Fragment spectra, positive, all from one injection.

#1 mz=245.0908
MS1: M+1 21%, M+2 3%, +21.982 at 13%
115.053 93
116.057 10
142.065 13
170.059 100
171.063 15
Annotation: Ion C13H13N2O3+, likely [M+H]+ of C13H12N2O3; structure open. Confidence 0.98. Retention time: 8.5 min. Energy setting: 20.
Structure candidates for C13H12N2O3 [M+H]+, most likely first: Indolyl-3-acryloylglycine, O=C(O)CNC(=O)C=Cc1c[nH]c2ccccc12 30%; 2-[3-(1H-indol-2-yl)prop-2-enoylamino]acetic acid, O=C(O)CNC(=O)C=Cc1cc2ccccc2[nH]1 18%; other 52%
Fragment ions: 170.059 C11H8NO+; 142.065 C10H8N+; 115.053 C9H7+

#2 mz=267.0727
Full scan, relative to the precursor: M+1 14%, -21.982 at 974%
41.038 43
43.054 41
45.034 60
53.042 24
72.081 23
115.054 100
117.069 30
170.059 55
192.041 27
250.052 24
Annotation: Ion C13H12N2NaO3+, likely [M+Na]+ of C13H12N2O3; structure open. Another ion of the same compound would help confirm this. Confidence 0.93. Retention time: 8.5 min. Energy setting: 20.
Fragment ions: 192.041 C11H7NNaO+; 170.059 C11H8NO+; 117.069 C9H9+; 115.054 C9H7+; 45.034 C2H5O+; 43.054 C3H7+; 41.038 C3H5+

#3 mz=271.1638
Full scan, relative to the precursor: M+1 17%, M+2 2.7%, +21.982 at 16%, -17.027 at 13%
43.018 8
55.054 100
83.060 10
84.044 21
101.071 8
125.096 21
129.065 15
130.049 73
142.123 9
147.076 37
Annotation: [M+H]+ of FA 8:1 amide of glutamine, C13H22N2O4; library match, given at the level the spectrum supports. Retention time: 8.5 min. Energy setting: 20.
Fragment ions: 147.076 C5H11N2O3+; 142.123 C8H16NO+; 130.049 C5H8NO3+; 129.065 C5H9N2O2+; 125.096 C8H13O+; 101.071 C4H9N2O+; 84.044 C4H6NO+; 83.060 C4H7N2+; 55.054 C4H7+

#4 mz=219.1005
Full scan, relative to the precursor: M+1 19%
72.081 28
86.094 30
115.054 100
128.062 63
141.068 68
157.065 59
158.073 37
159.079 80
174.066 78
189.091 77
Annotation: Ion formula C13H15O3+; adduct and structure open. Confidence 0.92. Retention time: 8.5 min. Energy setting: 20.
Structure candidates for C13H16O4 [M+H-H2O]+, most likely first: CC(=O)c1ccc2c(c1)C(O)C(C(C)(C)O)O2 13%; other 87%
Fragment ions: 189.091 C12H13O2+; 174.066 C11H10O2+•; 159.079 C11H11O+; 158.073 C11H10O+•; 157.065 C11H9O+; 128.062 C10H8+•; 115.054 C9H7+

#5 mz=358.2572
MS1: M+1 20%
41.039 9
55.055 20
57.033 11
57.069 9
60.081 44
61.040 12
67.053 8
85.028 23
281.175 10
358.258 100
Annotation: Fragments are those of a acylcarnitine. Mass fits CAR 12:1;O, C19H35NO5, as [M+H]+. Retention time: 8.5 min. Energy setting: 20.
Fragment ions: 358.258 precursor; 85.028 C4H5O2+; 67.053 C5H7+; 60.081 C3H10N+; 57.069 C4H9+; 57.033 C3H5O+; 55.055 C4H7+; 41.039 C3H5+

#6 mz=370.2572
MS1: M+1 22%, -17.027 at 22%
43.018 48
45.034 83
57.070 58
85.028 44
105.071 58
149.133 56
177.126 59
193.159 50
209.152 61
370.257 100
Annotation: [M+H]+ of CAR 13:2;O, C20H35NO5 (rule-based lipid annotation). Retention time: 8.6 min. Energy setting: 20.
Fragment ions: 370.257 precursor; 209.152 C13H21O2+; 193.159 C13H21O+; 177.126 C12H17O+; 149.133 C11H17+; 85.028 C4H5O2+; 57.070 C4H9+; 45.034 C2H5O+; 43.018 C2H3O+

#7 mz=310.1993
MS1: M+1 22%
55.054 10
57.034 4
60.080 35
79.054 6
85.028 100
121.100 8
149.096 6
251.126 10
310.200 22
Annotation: Lipid: CAR 10:3 (C17H27NO4, [M+H]+). Double-bond position and branching are not determined. Retention time: 8.6 min. Energy setting: 20.
Fragment ions: 310.200 precursor; 251.126 C14H19O4+; 149.096 C10H13O+; 121.100 C9H13+; 85.028 C4H5O2+; 79.054 C6H7+; 60.080 C3H10N+; 57.034 C3H5O+; 55.054 C4H7+

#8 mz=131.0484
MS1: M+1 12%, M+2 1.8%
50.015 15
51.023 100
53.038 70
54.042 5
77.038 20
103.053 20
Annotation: Ion formula C9H7O+; adduct and structure open. Possibly formed in the source. Confidence 0.99. Retention time: 8.6 min. Energy setting: 20.
Fragment ions: 103.053 C8H7+; 77.038 C6H5+; 51.023 C4H3+; 50.015 C4H2+•

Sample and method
Species: Homo sapiens
MS platform: Bruker TIMS tof MS
Study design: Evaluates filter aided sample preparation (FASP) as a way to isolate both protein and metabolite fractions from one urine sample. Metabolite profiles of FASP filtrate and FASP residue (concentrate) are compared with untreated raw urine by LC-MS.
Extract: FASP residue (concentrate)
Material: urine
Sample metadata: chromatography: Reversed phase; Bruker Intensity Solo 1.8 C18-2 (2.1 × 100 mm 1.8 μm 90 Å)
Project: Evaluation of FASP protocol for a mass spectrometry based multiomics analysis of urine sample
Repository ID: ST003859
